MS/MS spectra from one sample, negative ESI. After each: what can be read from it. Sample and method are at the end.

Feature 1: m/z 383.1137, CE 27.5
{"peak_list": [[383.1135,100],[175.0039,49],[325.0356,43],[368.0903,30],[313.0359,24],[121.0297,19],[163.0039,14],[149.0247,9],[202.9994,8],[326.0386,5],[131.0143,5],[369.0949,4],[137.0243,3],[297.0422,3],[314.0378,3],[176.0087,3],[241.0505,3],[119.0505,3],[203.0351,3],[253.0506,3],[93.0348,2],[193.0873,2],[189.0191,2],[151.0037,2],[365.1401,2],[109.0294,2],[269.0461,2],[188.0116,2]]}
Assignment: C21H19O7-; most likely C21H20O7 as [M-H]-. No structure assigned.
Peak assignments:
  93.0348 = C6H5O-
  119.0505 = C8H7O-
  121.0297 = C7H5O2-
  137.0243 = C7H5O3-
  149.0247 = C8H5O3-
  193.0873 = C11H13O3- loss of C10H6O4
  203.0351 = C11H7O4- loss of C10H12O3
  241.0505 = C14H9O4- loss of C7H10O3
  253.0506 = C15H9O4- loss of C6H10O3
  313.0359 = C16H9O7- loss of C5H10
  325.0356 = C17H9O7- loss of C4H10
  368.0903 = C20H16O7-•
  383.1135 = C21H19O7- (precursor)

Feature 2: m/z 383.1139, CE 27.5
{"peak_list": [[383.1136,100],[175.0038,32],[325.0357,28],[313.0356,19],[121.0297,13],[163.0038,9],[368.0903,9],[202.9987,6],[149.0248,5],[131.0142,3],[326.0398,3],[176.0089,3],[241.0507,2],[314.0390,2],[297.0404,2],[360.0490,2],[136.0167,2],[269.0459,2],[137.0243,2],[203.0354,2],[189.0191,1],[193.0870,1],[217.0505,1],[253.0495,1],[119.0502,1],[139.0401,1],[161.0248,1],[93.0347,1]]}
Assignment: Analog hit: Icaritin | COc1ccc(-c2oc3c(CC=C(C)C)c(O)cc(O)c3c(=O)c2O)cc1 | [M-H]- | delta +15.9949 | +O. Ion C21H19O7-, neutral C21H20O7. The formula is firmer than the structure.
Peak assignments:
  93.0347 = C6H5O-
  139.0401 = C7H7O3-
  149.0248 = C8H5O3-
  203.0354 = C11H7O4- loss of C10H12O3
  217.0505 = C12H9O4- loss of C9H10O3
  241.0507 = C14H9O4- loss of C7H10O3
  269.0459 = C15H9O5- loss of C6H10O2
  297.0404 = C16H9O6- loss of C5H10O
  313.0356 = C16H9O7- loss of C5H10
  325.0357 = C17H9O7- loss of C4H10
  368.0903 = C20H16O7-•
  383.1136 = C21H19O7- (precursor)

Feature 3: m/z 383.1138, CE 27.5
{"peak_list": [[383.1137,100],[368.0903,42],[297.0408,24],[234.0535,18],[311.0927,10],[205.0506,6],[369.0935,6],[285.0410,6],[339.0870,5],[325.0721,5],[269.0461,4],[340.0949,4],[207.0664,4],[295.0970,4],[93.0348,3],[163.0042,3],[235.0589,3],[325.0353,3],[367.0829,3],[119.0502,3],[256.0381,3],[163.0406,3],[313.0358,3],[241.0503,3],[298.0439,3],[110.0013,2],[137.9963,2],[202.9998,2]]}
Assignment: C21H19O7-; most likely C21H20O7 as [M-H]-. No structure assigned.
Peak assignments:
  93.0348 = C6H5O-
  119.0502 = C8H7O-
  163.0406 = C9H7O3-
  205.0506 = C11H9O4- loss of C10H10O3
  207.0664 = C11H11O4- loss of C10H8O3
  234.0535 = C12H10O5-•
  241.0503 = C14H9O4- loss of C7H10O3
  269.0461 = C15H9O5- loss of C6H10O2
  285.0410 = C15H9O6- loss of C6H10O
  297.0408 = C16H9O6- loss of C5H10O
  311.0927 = C18H15O5- loss of C3H4O2
  313.0358 = C16H9O7- loss of C5H10
  325.0353 = C17H9O7- loss of C4H10
  325.0721 = C18H13O6- loss of C3H6O
  339.0870 = C19H15O6- loss of C2H4O
  367.0829 = C20H15O7- loss of CH4
  368.0903 = C20H16O7-•
  383.1137 = C21H19O7- (precursor)

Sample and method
Study organism: Rhynchosia volubilis
Mass spectrometer: Q Exactive
Project: Reference metabolome of Rhynchosia volubilis, several tissues, redundant spectra removed
